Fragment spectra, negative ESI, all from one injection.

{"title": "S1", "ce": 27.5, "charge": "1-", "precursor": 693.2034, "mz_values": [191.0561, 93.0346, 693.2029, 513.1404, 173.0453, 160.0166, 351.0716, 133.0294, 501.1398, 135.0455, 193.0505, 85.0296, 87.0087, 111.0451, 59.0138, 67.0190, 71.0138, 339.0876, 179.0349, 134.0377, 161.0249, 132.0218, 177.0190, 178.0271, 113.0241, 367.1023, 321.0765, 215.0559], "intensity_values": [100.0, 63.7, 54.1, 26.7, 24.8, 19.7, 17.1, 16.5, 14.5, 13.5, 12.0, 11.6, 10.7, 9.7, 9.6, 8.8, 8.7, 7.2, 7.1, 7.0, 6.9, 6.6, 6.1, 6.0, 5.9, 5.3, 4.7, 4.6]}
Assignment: Peaks explained: 513.1404 C26H25O11-, 351.0716 C16H15O9-, 191.0561 C7H11O6-, 173.0453 C7H9O5-, 133.0294 C8H5O2-, 93.0346 C6H5O-. C32H37O17-; most likely C32H38O17 as [M-H]-. No structure assigned. Estimated probability 0.98.

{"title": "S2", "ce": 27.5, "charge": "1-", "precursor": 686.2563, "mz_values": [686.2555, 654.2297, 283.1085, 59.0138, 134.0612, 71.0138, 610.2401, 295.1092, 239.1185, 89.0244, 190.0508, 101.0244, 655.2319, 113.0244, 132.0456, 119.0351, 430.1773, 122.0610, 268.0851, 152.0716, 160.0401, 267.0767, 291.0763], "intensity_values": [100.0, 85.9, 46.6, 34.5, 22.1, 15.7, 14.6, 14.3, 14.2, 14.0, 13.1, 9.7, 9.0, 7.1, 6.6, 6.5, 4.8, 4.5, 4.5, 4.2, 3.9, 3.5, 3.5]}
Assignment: Fragment formulas: 654.2297 C32H36N3O12-, 610.2401 C31H36N3O10-, 283.1085 C16H15N2O3-, 134.0612 C8H8NO-, 71.0138 C3H3O2-, 59.0138 C2H3O2-. C33H40N3O13-; most likely C33H41N3O13 as [M-H]-. No structure assigned. Estimated probability 0.96.

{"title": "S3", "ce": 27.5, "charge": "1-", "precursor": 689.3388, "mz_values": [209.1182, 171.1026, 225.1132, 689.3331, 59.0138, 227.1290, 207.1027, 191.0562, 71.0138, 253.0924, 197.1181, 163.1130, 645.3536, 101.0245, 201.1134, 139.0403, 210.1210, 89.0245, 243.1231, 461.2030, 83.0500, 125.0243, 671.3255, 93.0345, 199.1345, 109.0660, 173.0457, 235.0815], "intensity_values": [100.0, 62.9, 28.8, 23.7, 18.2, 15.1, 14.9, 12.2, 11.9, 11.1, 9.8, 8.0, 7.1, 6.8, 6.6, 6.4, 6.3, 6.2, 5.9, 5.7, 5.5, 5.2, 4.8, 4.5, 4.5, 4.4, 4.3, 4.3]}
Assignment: Main product ions: 227.1290 C12H19O4-, 225.1132 C12H17O4-, 209.1182 C12H17O3-, 207.1027 C12H15O3-, 171.1026 C9H15O3-, 59.0138 C2H3O2-. Ion formula probably C33H53O15-. Estimated probability 0.81.

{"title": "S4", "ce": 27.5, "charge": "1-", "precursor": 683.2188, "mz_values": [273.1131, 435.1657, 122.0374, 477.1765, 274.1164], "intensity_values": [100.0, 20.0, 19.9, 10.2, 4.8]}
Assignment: Fragments: 477.1765 C24H29O10-, 435.1657 C22H27O9-, 273.1131 C16H17O4-. C31H39O17-; most likely C31H40O17 as [M-H]-. No structure assigned. Likely class: Stilbenes. Estimated probability 0.96.

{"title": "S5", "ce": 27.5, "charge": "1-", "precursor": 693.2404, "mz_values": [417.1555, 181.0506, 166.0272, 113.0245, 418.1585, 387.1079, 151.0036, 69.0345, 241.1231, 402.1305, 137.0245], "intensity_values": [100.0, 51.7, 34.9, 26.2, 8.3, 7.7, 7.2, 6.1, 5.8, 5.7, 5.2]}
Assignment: Peaks explained: 417.1555 C22H25O8-, 387.1079 C20H19O8-, 181.0506 C9H9O4-, 113.0245 C5H5O3-. Ion formula C33H41O16-; adduct and structure open. Likely class: Lignan glycosides. Estimated probability 0.98.

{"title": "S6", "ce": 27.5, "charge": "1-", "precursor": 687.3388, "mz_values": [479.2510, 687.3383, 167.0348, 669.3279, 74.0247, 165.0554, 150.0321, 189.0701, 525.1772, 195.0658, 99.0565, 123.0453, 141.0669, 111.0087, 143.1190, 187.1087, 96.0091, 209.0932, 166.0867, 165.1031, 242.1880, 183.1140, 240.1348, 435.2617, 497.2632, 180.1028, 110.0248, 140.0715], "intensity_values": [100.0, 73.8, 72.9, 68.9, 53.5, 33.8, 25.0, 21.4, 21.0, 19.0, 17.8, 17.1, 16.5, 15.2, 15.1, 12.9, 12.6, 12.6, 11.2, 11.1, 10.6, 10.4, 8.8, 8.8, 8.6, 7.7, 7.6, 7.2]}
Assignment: Peaks explained: 669.3279 C39H46FN4O3S-, 167.0348 C8H7O4-, 74.0247 C2H4NO2-. Formula only (level 4): C39H49FN4O4S, [M-H]-.

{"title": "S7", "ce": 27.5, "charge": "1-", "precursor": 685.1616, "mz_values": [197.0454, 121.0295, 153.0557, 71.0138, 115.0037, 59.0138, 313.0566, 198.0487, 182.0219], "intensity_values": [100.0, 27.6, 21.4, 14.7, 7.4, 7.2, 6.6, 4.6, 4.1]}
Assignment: Main product ions: 197.0454 C9H9O5-, 153.0557 C8H9O3-, 121.0295 C7H5O2-. C29H33O19-; most likely C29H34O19 as [M-H]-. No structure assigned. Likely class: Tannins. Estimated probability 0.86.

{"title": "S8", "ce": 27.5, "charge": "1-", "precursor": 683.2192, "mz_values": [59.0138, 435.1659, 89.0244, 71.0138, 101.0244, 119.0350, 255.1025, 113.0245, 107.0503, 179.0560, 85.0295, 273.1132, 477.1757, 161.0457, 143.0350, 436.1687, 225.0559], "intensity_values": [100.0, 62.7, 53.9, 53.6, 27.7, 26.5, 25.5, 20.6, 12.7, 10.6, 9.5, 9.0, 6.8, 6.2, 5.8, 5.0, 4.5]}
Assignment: Main product ions: 435.1659 C22H27O9-, 119.0350 C4H7O4-, 101.0244 C4H5O3-, 89.0244 C3H5O3-, 71.0138 C3H3O2-, 59.0138 C2H3O2-. C31H39O17-; most likely C31H40O17 as [M-H]-. No structure assigned. Estimated probability 0.97.

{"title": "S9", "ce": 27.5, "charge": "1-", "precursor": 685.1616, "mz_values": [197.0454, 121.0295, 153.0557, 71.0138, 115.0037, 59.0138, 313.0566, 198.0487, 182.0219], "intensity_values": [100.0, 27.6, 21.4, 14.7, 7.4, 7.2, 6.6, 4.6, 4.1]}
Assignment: C29H33O19-; most likely C29H34O19 as [M-H]-. No structure assigned. Likely class: Tannins. Estimated probability 0.86.

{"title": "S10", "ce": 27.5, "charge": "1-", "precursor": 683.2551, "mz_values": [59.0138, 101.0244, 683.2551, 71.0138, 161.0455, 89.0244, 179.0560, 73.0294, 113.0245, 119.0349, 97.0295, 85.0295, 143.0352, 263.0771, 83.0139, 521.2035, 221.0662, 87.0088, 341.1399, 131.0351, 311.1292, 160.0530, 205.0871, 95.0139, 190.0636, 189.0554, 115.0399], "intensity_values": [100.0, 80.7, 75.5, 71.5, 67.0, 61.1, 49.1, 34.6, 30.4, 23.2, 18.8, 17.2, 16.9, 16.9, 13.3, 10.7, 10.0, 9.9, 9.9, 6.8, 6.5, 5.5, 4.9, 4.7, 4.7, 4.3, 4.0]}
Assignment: Main product ions: 161.0455 C6H9O5-, 101.0244 C4H5O3-, 71.0138 C3H3O2-, 59.0138 C2H3O2-. C32H43O16-; most likely C32H44O16 as [M-H]-. No structure assigned. Estimated probability 0.98.
Candidates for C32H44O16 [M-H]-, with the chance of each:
COc1cc(CC2COC(c3ccc(O)c(OC)c3)C2COC2OC(CO)C(O)C(O)C2OC2OC(CO)C(O)C(O)C2O)ccc1O 13%
COc1cc(CC2COC(c3ccc(O)c(OC)c3)C2COC2OC(COC3OC(CO)C(O)C(O)C3O)C(O)C(O)C2O)ccc1O (in silico) 9%
not listed 78%

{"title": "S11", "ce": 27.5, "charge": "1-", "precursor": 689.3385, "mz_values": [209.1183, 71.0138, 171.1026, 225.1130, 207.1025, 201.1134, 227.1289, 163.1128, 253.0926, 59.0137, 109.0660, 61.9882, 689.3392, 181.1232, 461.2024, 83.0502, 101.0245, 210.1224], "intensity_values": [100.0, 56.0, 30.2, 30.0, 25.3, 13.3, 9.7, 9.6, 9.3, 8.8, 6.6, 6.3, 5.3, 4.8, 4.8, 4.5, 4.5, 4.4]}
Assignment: Fragment formulas: 225.1130 C12H17O4-, 209.1183 C12H17O3-, 207.1025 C12H15O3-, 201.1134 C10H17O4-, 171.1026 C9H15O3-, 71.0138 C3H3O2-. Ion formula probably C33H53O15-. Estimated probability 0.81.

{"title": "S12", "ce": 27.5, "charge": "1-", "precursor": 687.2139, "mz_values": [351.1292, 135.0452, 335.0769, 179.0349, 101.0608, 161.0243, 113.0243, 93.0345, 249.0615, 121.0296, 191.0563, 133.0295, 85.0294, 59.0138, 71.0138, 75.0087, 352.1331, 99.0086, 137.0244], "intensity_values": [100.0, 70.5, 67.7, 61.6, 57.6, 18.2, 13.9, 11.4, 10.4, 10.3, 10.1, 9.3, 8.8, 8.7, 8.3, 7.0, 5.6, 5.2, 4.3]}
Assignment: Assigned ions: 351.1292 C14H23O10-, 335.0769 C16H15O8-, 179.0349 C9H7O4-, 161.0243 C9H5O3-, 135.0452 C8H7O2-, 101.0608 C5H9O2-. Ion formula C30H39O18-; adduct and structure open. Estimated probability 0.99.

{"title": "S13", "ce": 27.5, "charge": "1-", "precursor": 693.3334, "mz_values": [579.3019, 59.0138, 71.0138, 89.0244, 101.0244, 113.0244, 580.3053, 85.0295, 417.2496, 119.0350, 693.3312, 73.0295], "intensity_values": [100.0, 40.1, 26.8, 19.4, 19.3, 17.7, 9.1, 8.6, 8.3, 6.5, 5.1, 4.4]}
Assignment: Fragments: 579.3019 C27H47O13-, 71.0138 C3H3O2-, 59.0138 C2H3O2-. Ion formula probably C32H53O16-. Estimated probability 0.79.

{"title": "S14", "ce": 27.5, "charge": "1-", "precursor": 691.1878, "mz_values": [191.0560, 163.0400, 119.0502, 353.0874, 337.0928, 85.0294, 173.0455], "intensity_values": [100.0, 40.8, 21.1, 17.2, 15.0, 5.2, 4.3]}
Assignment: Main product ions: 353.0874 C16H17O9-, 191.0560 C7H11O6-, 163.0400 C9H7O3-, 119.0502 C8H7O-. C32H35O17-; most likely C32H36O17 as [M-H]-. No structure assigned. Likely class: Organooxygen compounds. Estimated probability 0.90.

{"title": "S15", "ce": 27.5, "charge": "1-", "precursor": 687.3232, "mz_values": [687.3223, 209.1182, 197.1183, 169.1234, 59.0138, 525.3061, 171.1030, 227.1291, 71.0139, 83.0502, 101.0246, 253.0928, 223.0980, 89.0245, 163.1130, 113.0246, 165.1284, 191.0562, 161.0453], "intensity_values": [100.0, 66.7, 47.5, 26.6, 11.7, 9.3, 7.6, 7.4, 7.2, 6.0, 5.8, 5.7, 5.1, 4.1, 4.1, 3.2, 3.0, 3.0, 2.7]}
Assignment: Assigned ions: 525.3061 C28H45O9-, 209.1182 C12H17O3-, 197.1183 C11H17O3-, 171.1030 C9H15O3-, 169.1234 C10H17O2-, 59.0138 C2H3O2-. C33H51O15-; most likely C33H52O15 as [M-H]-. No structure assigned. Estimated probability 0.83.

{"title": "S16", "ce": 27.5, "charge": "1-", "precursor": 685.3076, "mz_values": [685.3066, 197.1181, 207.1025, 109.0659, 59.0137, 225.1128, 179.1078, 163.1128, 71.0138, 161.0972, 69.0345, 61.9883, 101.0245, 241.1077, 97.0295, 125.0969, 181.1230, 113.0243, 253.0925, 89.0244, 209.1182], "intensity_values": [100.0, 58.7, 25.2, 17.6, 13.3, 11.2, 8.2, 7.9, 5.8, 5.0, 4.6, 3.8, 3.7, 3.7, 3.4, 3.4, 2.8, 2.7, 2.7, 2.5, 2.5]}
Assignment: Main product ions: 207.1025 C12H15O3-, 197.1181 C11H17O3-, 109.0659 C7H9O-. C33H49O15-; most likely C33H50O15 as [M-H]-. No structure assigned. Estimated probability 0.75.

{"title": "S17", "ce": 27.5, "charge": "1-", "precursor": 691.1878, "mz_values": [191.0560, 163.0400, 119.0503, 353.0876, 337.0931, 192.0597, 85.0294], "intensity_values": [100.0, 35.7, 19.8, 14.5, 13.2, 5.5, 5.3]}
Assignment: Fragment formulas: 353.0876 C16H17O9-, 337.0931 C16H17O8-, 191.0560 C7H11O6-, 163.0400 C9H7O3-, 119.0503 C8H7O-, 85.0294 C4H5O2-. C32H35O17-; most likely C32H36O17 as [M-H]-. No structure assigned. Likely class: Organooxygen compounds. Estimated probability 0.83.

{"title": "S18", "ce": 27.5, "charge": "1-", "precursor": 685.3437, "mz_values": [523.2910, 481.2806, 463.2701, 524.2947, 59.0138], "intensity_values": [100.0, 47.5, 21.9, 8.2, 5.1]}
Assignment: C34H53O14-; most likely C34H54O14 as [M-H]-. No structure assigned. Estimated probability 0.94.

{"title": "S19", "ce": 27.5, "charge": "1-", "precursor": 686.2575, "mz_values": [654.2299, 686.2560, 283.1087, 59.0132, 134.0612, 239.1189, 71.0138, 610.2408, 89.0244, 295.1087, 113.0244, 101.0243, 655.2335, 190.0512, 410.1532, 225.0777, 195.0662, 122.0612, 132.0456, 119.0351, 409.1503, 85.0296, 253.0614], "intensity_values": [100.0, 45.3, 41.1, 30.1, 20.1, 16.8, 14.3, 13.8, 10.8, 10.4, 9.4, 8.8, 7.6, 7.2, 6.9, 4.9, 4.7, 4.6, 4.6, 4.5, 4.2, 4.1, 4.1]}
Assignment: Fragment formulas: 654.2299 C32H36N3O12-, 283.1087 C16H15N2O3-, 134.0612 C8H8NO-, 59.0132 C2H3O2-. C33H40N3O13-; most likely C33H41N3O13 as [M-H]-. No structure assigned. Estimated probability 0.95.

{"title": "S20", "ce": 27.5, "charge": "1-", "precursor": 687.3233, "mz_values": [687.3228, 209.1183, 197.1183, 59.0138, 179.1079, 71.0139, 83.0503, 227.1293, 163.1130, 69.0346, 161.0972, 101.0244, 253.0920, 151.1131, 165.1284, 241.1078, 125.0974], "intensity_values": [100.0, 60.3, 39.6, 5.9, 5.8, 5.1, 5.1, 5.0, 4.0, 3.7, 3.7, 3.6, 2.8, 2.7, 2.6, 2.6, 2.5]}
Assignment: Main product ions: 209.1183 C12H17O3-, 197.1183 C11H17O3-, 179.1079 C11H15O2-, 59.0138 C2H3O2-. C33H51O15-; most likely C33H52O15 as [M-H]-. No structure assigned. Estimated probability 0.86.

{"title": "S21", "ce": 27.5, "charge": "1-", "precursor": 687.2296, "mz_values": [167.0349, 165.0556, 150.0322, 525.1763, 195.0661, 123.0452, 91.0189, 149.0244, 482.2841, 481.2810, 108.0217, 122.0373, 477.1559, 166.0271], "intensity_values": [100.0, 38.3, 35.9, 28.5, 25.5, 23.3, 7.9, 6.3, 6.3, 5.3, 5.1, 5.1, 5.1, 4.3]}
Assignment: Main product ions: 167.0349 C8H7O4-, 165.0556 C9H9O3-. C34H39O15-; most likely C34H40O15 as [M-H]-. No structure assigned. Estimated probability 0.80.

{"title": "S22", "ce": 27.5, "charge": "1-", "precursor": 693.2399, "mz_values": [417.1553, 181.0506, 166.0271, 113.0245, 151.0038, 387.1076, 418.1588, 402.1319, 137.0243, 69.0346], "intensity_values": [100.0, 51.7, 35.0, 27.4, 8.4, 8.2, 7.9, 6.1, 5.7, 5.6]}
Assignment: Peaks explained: 417.1553 C22H25O8-, 387.1076 C20H19O8-, 181.0506 C9H9O4-, 137.0243 C7H5O3-, 113.0245 C5H5O3-, 69.0346 C4H5O-. Ion formula C33H41O16-; adduct and structure open. Likely class: Lignan glycosides. Estimated probability 0.98.

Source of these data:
Source given for the study: Stemona japonica
Acquired on: Q Exactive
Dataset: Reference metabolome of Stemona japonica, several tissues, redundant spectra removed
